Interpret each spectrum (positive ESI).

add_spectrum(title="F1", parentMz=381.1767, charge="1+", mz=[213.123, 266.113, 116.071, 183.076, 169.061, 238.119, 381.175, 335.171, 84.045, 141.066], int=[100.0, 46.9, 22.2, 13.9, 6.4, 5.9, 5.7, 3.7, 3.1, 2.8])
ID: Ion C17H25N4O6+, likely [M+H]+ of C17H24N4O6; structure open. Likely class: Polypeptides. Confidence 0.98. Elutes at 2.1 min.
Ranked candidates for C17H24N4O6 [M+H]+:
- O=C1CCC(C(=O)NCC(=O)N2CCCC2C(=O)N2CCCC2C(=O)O)N1 (in silico), p=0.19
- none of these, p=0.81
Peak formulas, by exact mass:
- 381.175 precursor
- 266.113 C12H16N3O4+ loss of C5H9NO2
- 238.119 C11H16N3O3+ loss of C6H9NO3
- 213.123 C10H17N2O3+ loss of C7H8N2O3
- 183.076 C8H11N2O3+ loss of C9H14N2O3
- 169.061 C7H9N2O3+
- 116.071 C5H10NO2+

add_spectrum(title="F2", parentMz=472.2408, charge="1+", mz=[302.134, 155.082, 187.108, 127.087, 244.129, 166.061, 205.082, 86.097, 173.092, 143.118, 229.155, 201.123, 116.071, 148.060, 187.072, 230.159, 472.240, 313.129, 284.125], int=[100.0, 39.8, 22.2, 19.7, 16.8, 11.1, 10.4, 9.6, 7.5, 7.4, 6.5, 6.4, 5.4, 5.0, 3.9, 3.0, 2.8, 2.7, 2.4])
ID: Ion C20H34N5O8+, likely [M+H]+ of C20H33N5O8; structure open. Likely class: Polypeptides. Confidence 0.98. Elutes at 2.1 min.
Peak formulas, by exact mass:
- 472.240 precursor
- 302.134 C12H20N3O6+ loss of C8H14N2O2
- 244.129 C10H18N3O4+
- 229.155 C11H21N2O3+
- 205.082 C7H13N2O5+
- 201.123 C9H17N2O3+
- 187.108 C8H15N2O3+
- 173.092 C7H13N2O3+
- 166.061 C7H8N3O2+
- 155.082 C7H11N2O2+
- 148.060 C5H10NO4+
- 143.118 C7H15N2O+
- 127.087 C6H11N2O+
- 116.071 C5H10NO2+
- 86.097 C5H12N+

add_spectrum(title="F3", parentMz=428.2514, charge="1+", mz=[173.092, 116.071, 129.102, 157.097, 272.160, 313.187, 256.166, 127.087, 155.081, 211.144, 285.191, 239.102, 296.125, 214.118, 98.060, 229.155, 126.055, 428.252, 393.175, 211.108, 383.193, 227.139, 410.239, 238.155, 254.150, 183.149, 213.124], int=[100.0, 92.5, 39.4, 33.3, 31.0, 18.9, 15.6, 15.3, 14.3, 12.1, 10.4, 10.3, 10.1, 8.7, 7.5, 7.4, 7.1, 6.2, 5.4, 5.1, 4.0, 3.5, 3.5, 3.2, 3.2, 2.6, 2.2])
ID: Ion C19H34N5O6+, likely [M+H]+ of C19H33N5O6; structure open. Likely class: Polypeptides. Confidence 0.98. Elutes at 2.1 min.
Ranked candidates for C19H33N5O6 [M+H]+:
- CC(C)C(NC(=O)CN)C(=O)NC(C(=O)NCC(=O)N1CCCC1C(=O)O)C(C)C (in silico), p=0.13
- CC(C)C(N)C(=O)NCC(=O)NC(C(=O)NCC(=O)N1CCCC1C(=O)O)C(C)C (in silico), p=0.08
- none of these, p=0.79
Peak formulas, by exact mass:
- 428.252 precursor
- 313.187 C14H25N4O4+ loss of C5H9NO2
- 296.125 C13H18N3O5+ loss of C6H16N2O
- 285.191 C13H25N4O3+ loss of C6H9NO3
- 272.160 C12H22N3O4+ loss of C7H12N2O2
- 256.166 C12H22N3O3+ loss of C7H12N2O3
- 239.102 C11H15N2O4+ loss of C8H19N3O2
- 229.155 C11H21N2O3+ loss of C8H13N3O3
- 214.118 C9H16N3O3+
- 211.144 C11H19N2O2+
- 211.108 C10H15N2O3+
- 173.092 C7H13N2O3+
- 157.097 C7H13N2O2+
- 155.081 C7H11N2O2+
- 129.102 C6H13N2O+
- 127.087 C6H11N2O+
- 126.055 C6H8NO2+
- 116.071 C5H10NO2+
- 98.060 C5H8NO+

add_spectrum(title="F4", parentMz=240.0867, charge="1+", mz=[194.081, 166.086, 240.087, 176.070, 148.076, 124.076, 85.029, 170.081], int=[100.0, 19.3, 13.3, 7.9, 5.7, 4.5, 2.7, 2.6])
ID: Ion C11H14NO5+, likely [M+H]+ of C11H13NO5; structure open. Likely class: Carboxylic acids and derivatives. Confidence 0.77. Elutes at 2.1 min.
Peak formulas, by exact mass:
- 240.087 precursor
- 194.081 C10H12NO3+ loss of CH2O2
- 176.070 C10H10NO2+ loss of CH2O2 + H2O
- 166.086 C9H12NO2+ loss of C2H2O3
- 148.076 C9H10NO+ loss of C2H4O4
- 124.076 C7H10NO+ loss of C4H4O4

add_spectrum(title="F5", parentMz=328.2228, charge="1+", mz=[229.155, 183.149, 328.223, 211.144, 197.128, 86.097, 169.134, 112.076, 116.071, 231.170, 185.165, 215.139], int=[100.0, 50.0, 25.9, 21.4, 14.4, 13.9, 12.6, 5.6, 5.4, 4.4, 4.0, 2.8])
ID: Ion C16H30N3O4+, likely [M+H]+ of C16H29N3O4; structure open. Likely class: Carboxylic acids and derivatives. Confidence 0.97. Elutes at 2.1 min.
Ranked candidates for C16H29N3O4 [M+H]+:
- Val-Leu-Pro, CC(C)CC(NC(=O)C(N)C(C)C)C(=O)N1CCCC1C(=O)O, p=0.30
- Val-Ile-Pro, CCC(C)C(NC(=O)C(N)C(C)C)C(=O)N1CCCC1C(=O)O, p=0.11
- Diprotin B, CC(C)CC(NC(=O)C1CCCN1C(=O)C(N)C(C)C)C(=O)O, p=0.06
- Leu-Val-Pro, CC(C)CC(N)C(=O)NC(C(=O)N1CCCC1C(=O)O)C(C)C, p=0.03
- CCC(C)C(NC(=O)C1CCCN1C(=O)C(N)C(C)C)C(=O)O, p=0.03
- none of these, p=0.47
Peak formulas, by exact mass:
- 328.223 precursor
- 231.170 C11H23N2O3+ loss of C5H7NO
- 229.155 C11H21N2O3+ loss of C5H9NO
- 211.144 C11H19N2O2+ loss of C5H11NO2
- 197.128 C10H17N2O2+ loss of C6H13NO2
- 185.165 C10H21N2O+ loss of C6H9NO3
- 183.149 C10H19N2O+ loss of C6H11NO3
- 169.134 C9H17N2O+ loss of C7H13NO3
- 116.071 C5H10NO2+
- 112.076 C6H10NO+
- 86.097 C5H12N+

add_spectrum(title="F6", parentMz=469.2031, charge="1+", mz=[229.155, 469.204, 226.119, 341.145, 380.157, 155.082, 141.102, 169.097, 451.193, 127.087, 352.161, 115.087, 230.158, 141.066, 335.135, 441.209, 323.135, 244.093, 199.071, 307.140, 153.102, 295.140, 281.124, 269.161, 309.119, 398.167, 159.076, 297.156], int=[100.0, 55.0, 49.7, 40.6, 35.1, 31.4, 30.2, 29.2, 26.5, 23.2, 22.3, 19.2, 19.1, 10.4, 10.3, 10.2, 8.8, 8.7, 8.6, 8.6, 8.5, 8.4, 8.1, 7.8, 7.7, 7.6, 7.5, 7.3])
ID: Ion C19H29N6O8+, likely [M+H]+ of C19H28N6O8; structure open. Likely class: Carboxylic acids and derivatives. Confidence 1.00. Elutes at 2.2 min.
Peak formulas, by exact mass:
- 469.204 precursor
- 451.193 C19H27N6O7+ loss of H2O
- 441.209 C18H29N6O7+ loss of CO
- 398.167 C16H24N5O7+ loss of C3H5NO
- 380.157 C16H22N5O6+ loss of C3H7NO2
- 352.161 C15H22N5O5+ loss of C4H7NO3
- 341.145 C14H21N4O6+ loss of C5H8N2O2
- 335.135 C15H19N4O5+ loss of C4H10N2O3
- 323.135 C14H19N4O5+ loss of C5H10N2O3
- 309.119 C13H17N4O5+ loss of C6H12N2O3
- 244.093 C9H14N3O5+
- 229.155 C11H21N2O3+
- 226.119 C10H16N3O3+
- 199.071 C8H11N2O4+
- 169.097 C8H13N2O2+
- 159.076 C6H11N2O3+
- 155.082 C7H11N2O2+
- 153.102 C8H13N2O+
- 141.102 C7H13N2O+
- 141.066 C6H9N2O2+
- 127.087 C6H11N2O+
- 115.087 C5H11N2O+

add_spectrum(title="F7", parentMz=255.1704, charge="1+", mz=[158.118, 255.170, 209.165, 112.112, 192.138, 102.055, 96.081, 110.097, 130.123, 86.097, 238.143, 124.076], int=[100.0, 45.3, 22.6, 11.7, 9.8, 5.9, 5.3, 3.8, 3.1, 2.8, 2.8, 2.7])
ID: Ion C13H23N2O3+, likely [M+H]+ of C13H22N2O3; structure open. Likely class: Carboxylic acids and derivatives. Confidence 0.86. Elutes at 2.2 min.
Peak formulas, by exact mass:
- 255.170 precursor
- 209.165 C12H21N2O+ loss of CH2O2
- 192.138 C12H18NO+ loss of CH5NO2
- 158.118 C8H16NO2+ loss of C5H7NO
- 112.112 C7H14N+ loss of C6H9NO3
- 102.055 C4H8NO2+ loss of C9H15NO
- 96.081 C6H10N+ loss of C7H13NO3

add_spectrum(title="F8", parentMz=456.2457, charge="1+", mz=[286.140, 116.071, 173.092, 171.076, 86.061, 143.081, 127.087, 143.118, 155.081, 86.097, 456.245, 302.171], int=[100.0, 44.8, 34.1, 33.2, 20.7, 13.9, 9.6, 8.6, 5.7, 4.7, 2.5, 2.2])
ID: Ion C20H34N5O7+, likely [M+H]+ of C20H33N5O7; structure open. Likely class: Carboxylic acids and derivatives. Confidence 0.98. Elutes at 2.2 min.
Peak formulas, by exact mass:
- 456.245 precursor
- 286.140 C12H20N3O5+ loss of C8H14N2O2
- 173.092 C7H13N2O3+
- 171.076 C7H11N2O3+
- 155.081 C7H11N2O2+
- 143.118 C7H15N2O+
- 143.081 C6H11N2O2+
- 127.087 C6H11N2O+
- 116.071 C5H10NO2+
- 86.097 C5H12N+
- 86.061 C4H8NO+

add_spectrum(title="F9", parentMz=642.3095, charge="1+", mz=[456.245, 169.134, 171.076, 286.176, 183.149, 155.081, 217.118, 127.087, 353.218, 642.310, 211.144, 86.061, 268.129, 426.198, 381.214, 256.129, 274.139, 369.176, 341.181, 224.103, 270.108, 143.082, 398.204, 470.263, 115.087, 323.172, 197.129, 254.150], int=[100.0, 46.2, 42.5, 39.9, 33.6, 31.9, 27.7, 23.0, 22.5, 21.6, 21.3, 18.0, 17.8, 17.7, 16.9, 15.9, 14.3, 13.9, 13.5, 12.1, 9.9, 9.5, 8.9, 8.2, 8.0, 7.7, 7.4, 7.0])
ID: Ion C27H44N7O11+, likely [M+H]+ of C27H43N7O11; structure open. Likely class: Polypeptides. Confidence 0.92. Elutes at 2.2 min.
Peak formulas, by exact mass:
- 642.310 precursor
- 286.176 C13H24N3O4+
- 274.139 C11H20N3O5+
- 270.108 C11H16N3O5+
- 254.150 C12H20N3O3+
- 224.103 C10H14N3O3+
- 217.118 C9H17N2O4+
- 211.144 C11H19N2O2+
- 197.129 C10H17N2O2+
- 183.149 C10H19N2O+
- 171.076 C7H11N2O3+
- 169.134 C9H17N2O+
- 155.081 C7H11N2O2+
- 143.082 C6H11N2O2+
- 127.087 C6H11N2O+
- 115.087 C5H11N2O+
- 86.061 C4H8NO+

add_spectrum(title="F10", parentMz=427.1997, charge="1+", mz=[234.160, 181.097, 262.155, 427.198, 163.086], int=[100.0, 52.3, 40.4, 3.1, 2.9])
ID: Unknown. Elutes at 2.2 min.

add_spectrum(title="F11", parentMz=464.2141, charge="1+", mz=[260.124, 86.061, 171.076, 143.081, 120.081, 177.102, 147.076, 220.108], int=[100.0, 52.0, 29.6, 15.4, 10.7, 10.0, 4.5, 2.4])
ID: Ion C21H30N5O7+, likely [M+H]+ of C21H29N5O7; structure open. Likely class: Carboxylic acids and derivatives. Confidence 0.99. Elutes at 2.2 min.
Ranked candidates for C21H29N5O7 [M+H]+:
- CC(NC(=O)CNC(=O)C1CC(O)CN1C(=O)C(Cc1ccccc1)NC(=O)CN)C(=O)O (in silico), p=0.22
- none of these, p=0.78
Peak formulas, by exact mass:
- 260.124 C10H18N3O5+
- 177.102 C10H13N2O+
- 171.076 C7H11N2O3+
- 147.076 C5H11N2O3+
- 143.081 C6H11N2O2+
- 120.081 C8H10N+
- 86.061 C4H8NO+

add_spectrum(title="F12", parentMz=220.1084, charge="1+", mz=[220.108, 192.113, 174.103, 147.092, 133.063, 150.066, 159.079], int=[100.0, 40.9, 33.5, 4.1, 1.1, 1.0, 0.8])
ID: Ion C11H14N3O2+, likely [M+H]+ of C11H13N3O2; structure open. Confidence 0.99. Elutes at 2.2 min.
Peak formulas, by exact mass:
- 220.108 precursor
- 192.113 C10H14N3O+ loss of CO
- 174.103 C10H12N3+ loss of CH2O2
- 147.092 C9H11N2+ loss of C2H3NO2

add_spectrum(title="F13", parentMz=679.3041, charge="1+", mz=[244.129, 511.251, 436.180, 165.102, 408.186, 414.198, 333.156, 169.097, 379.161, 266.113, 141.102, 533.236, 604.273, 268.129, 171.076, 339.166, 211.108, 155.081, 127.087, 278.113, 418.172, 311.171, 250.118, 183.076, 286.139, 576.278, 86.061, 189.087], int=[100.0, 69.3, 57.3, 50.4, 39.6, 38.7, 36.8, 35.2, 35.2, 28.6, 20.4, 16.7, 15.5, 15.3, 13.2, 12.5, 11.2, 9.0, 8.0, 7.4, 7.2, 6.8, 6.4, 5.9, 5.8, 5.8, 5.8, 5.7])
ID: Ion C29H43N8O11+, likely [M+H]+ of C29H42N8O11; structure open. Confidence 0.93. Elutes at 2.3 min.
Peak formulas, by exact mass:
- 604.273 C27H38N7O9+ loss of C2H5NO2
- 576.278 C26H38N7O8+ loss of C3H5NO3
- 511.251 C22H35N6O8+ loss of C7H8N2O3
- 286.139 C12H20N3O5+
- 278.113 C13H16N3O4+
- 268.129 C12H18N3O4+
- 266.113 C12H16N3O4+
- 250.118 C12H16N3O3+
- 244.129 C10H18N3O4+
- 211.108 C10H15N2O3+
- 189.087 C7H13N2O4+
- 183.076 C8H11N2O3+
- 171.076 C7H11N2O3+
- 169.097 C8H13N2O2+
- 165.102 C9H13N2O+
- 155.081 C7H11N2O2+
- 141.102 C7H13N2O+
- 127.087 C6H11N2O+
- 86.061 C4H8NO+

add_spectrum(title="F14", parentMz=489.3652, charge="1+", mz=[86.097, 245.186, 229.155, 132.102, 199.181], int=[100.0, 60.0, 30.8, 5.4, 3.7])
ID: Composition C24H49N4O6+; not identified further. Likely class: Carboxylic acids and derivatives. Confidence 1.00. Elutes at 2.3 min.
Peak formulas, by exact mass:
- 245.186 C12H25N2O3+
- 229.155 C11H21N2O3+
- 132.102 C6H14NO2+
- 86.097 C5H12N+

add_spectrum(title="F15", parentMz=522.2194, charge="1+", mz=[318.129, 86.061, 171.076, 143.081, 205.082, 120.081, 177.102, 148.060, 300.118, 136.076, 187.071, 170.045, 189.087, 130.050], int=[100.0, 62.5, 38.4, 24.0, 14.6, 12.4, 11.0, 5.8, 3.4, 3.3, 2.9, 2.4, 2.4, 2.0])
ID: Ion C23H32N5O9+, likely [M+H]+ of C23H31N5O9; structure open. Likely class: Carboxylic acids and derivatives. Confidence 0.99. Elutes at 2.3 min.
Ranked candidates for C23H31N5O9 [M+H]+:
- NCC(=O)NC(Cc1ccccc1)C(=O)N1CC(O)CC1C(=O)NCC(=O)NC(CCC(=O)O)C(=O)O (in silico), p=0.20
- none of these, p=0.80
Peak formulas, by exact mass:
- 318.129 C12H20N3O7+
- 205.082 C7H13N2O5+
- 177.102 C10H13N2O+
- 171.076 C7H11N2O3+
- 148.060 C5H10NO4+
- 143.081 C6H11N2O2+
- 120.081 C8H10N+
- 86.061 C4H8NO+

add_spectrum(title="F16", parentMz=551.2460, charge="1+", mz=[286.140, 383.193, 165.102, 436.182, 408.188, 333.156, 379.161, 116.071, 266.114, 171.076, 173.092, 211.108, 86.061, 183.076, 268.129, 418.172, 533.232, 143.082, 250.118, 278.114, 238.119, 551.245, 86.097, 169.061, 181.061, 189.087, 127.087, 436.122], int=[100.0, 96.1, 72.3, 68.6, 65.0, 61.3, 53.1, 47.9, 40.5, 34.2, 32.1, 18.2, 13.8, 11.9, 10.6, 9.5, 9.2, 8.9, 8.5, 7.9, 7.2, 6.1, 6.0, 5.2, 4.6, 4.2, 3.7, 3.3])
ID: Ion C24H35N6O9+, likely [M+H]+ of C24H34N6O9; structure open. Likely class: Polypeptides. Confidence 0.99. Elutes at 2.3 min.
Ranked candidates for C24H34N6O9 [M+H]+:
- O=C1CCC(C(=O)NCC(=O)N2CCCC2C(=O)N2CC(O)CC2C(=O)NCC(=O)N2CCCC2C(=O)O)N1 (in silico), p=0.22
- none of these, p=0.78
Peak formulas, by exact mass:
- 551.245 precursor
- 436.182 C19H26N5O7+ loss of C5H9NO2
- 418.172 C19H24N5O6+ loss of C5H11NO3
- 408.188 C18H26N5O6+ loss of C6H9NO3
- 383.193 C17H27N4O6+ loss of C7H8N2O3
- 379.161 C17H23N4O6+ loss of C7H12N2O3
- 286.140 C12H20N3O5+
- 278.114 C13H16N3O4+
- 268.129 C12H18N3O4+
- 266.114 C12H16N3O4+
- 250.118 C12H16N3O3+
- 238.119 C11H16N3O3+
- 211.108 C10H15N2O3+
- 183.076 C8H11N2O3+
- 181.061 C8H9N2O3+
- 173.092 C7H13N2O3+
- 171.076 C7H11N2O3+
- 169.061 C7H9N2O3+
- 165.102 C9H13N2O+
- 143.082 C6H11N2O2+
- 116.071 C5H10NO2+
- 86.097 C5H12N+
- 86.061 C4H8NO+

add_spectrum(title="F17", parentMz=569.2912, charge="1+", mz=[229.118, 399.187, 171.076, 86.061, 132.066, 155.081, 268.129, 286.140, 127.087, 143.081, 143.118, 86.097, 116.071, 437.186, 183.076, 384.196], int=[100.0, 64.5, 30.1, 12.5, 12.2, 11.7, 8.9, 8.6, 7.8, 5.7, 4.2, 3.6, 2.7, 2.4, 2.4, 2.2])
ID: Ion C25H41N6O9+, likely [M+H]+ of C25H40N6O9; structure open. Confidence 0.91. Elutes at 2.4 min.
Ranked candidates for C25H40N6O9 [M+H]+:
- CC(C)CC(NC(=O)CN)C(=O)N1CC(O)CC1C(=O)NCC(=O)N1CCCC1C(=O)N1CC(O)CC1C(=O)O (in silico), p=0.08
- CCC(C)C(NC(=O)CN)C(=O)N1CC(O)CC1C(=O)NCC(=O)N1CCCC1C(=O)N1CC(O)CC1C(=O)O (in silico), p=0.03
- none of these, p=0.89
Peak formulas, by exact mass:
- 399.187 C17H27N4O7+ loss of C8H14N2O2
- 286.140 C12H20N3O5+
- 268.129 C12H18N3O4+
- 229.118 C10H17N2O4+
- 171.076 C7H11N2O3+
- 155.081 C7H11N2O2+
- 143.118 C7H15N2O+
- 143.081 C6H11N2O2+
- 132.066 C5H10NO3+
- 127.087 C6H11N2O+
- 86.061 C4H8NO+

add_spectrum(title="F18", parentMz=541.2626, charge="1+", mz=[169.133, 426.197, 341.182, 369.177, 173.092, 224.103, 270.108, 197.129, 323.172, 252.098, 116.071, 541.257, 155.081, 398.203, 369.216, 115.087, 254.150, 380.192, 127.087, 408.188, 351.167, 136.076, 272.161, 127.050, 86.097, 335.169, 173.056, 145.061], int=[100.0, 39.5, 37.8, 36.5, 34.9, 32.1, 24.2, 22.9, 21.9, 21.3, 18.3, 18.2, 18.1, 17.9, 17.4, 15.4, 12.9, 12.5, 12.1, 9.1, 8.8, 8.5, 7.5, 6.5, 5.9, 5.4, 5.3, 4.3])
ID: Ion C23H37N6O9+, likely [M+H]+ of C23H36N6O9; structure open. Likely class: Polypeptides. Confidence 0.99. Elutes at 2.4 min.
Peak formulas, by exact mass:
- 541.257 precursor
- 426.197 C18H28N5O7+ loss of C5H9NO2
- 408.188 C18H26N5O6+ loss of C5H11NO3
- 398.203 C17H28N5O6+ loss of C6H9NO3
- 369.177 C16H25N4O6+ loss of C7H12N2O3
- 272.161 C12H22N3O4+
- 270.108 C11H16N3O5+
- 254.150 C12H20N3O3+
- 252.098 C11H14N3O4+
- 224.103 C10H14N3O3+
- 197.129 C10H17N2O2+
- 173.092 C7H13N2O3+
- 169.133 C9H17N2O+
- 155.081 C7H11N2O2+
- 145.061 C5H9N2O3+
- 136.076 C8H10NO+
- 127.087 C6H11N2O+
- 127.050 C5H7N2O2+
- 116.071 C5H10NO2+
- 115.087 C5H11N2O+
- 86.097 C5H12N+

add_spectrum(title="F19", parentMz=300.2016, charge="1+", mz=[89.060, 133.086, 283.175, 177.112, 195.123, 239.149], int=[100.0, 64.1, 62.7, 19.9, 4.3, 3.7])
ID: Hexaethylene glycol, OCCOCCOCCOCCOCCOCCO; C12H26O7, [M+NH4]+. No standard was run. Likely class: Organooxygen compounds. Confidence 0.95. Elutes at 2.4 min.
Ranked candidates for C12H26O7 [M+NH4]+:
- Hexaethylene glycol, OCCOCCOCCOCCOCCOCCO, p=0.95
- none of these, p=0.05
Peak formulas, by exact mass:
- 283.175 C12H27O7+ loss of NH3
- 195.123 C8H19O5+ loss of C4H11NO2
- 133.086 C6H13O3+ loss of C6H17NO4
- 89.060 C4H9O2+

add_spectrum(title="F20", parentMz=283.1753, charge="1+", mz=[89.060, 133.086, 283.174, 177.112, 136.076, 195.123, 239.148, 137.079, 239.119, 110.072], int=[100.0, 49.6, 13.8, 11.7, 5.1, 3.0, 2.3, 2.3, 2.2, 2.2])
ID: Putatively Hexaethylene glycol (C12H26O7, [M+H]+): OCCOCCOCCOCCOCCOCCO. Belongs to Organooxygen compounds. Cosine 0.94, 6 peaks. May be an in-source fragment of F19. Elutes at 2.4 min.
Peak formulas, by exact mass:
- 283.174 precursor
- 239.148 C10H23O6+ loss of C2H4O
- 195.123 C8H19O5+ loss of C4H8O2
- 177.112 C8H17O4+ loss of C4H10O3
- 133.086 C6H13O3+ loss of C6H14O4
- 89.060 C4H9O2+ loss of C8H18O5

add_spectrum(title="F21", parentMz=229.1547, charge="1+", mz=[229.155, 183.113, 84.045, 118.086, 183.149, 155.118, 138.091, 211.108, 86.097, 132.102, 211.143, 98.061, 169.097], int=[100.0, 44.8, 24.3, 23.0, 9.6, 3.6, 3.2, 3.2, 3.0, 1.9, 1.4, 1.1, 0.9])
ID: Ion formula probably C11H21N2O3+. Likely class: Carboxylic acids and derivatives. Confidence 0.83. Elutes at 2.4 min.
Peak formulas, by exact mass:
- 229.155 precursor
- 183.149 C10H19N2O+ loss of CH2O2
- 183.113 C9H15N2O2+ loss of C2H6O
- 155.118 C8H15N2O+ loss of C3H6O2
- 138.091 C8H12NO+ loss of C3H9NO2
- 132.102 C6H14NO2+ loss of C5H7NO
- 118.086 C5H12NO2+ loss of C6H9NO
- 86.097 C5H12N+ loss of C6H9NO3
- 84.045 C4H6NO+ loss of C7H15NO2

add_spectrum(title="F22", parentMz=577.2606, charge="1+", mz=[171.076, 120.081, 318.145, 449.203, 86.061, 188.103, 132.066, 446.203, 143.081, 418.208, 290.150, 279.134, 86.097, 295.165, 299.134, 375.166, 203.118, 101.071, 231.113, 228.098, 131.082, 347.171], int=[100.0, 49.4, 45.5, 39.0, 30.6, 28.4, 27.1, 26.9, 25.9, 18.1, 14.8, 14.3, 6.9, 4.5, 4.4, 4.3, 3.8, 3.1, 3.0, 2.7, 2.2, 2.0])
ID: Ion C26H37N6O9+, likely [M+H]+ of C26H36N6O9; structure open. Confidence 0.99. Elutes at 2.4 min.
Peak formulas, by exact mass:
- 449.203 C21H29N4O7+ loss of C5H8N2O2
- 446.203 C21H28N5O6+ loss of C5H9NO3
- 318.145 C16H20N3O4+
- 295.165 C15H23N2O4+
- 290.150 C15H20N3O3+
- 279.134 C14H19N2O4+
- 188.103 C7H14N3O3+
- 171.076 C7H11N2O3+
- 143.081 C6H11N2O2+
- 132.066 C5H10NO3+
- 120.081 C8H10N+
- 86.097 C5H12N+
- 86.061 C4H8NO+

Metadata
Sample origin: Alteromonas
Instrument: Q Exactive
Preparation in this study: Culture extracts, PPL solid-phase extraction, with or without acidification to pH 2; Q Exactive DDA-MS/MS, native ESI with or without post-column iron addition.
Run details: genotype: wild type; extract: PPL SPE, acidified to pH 2; medium: iron-free medium; method: native ESI with post-column iron addition
Study: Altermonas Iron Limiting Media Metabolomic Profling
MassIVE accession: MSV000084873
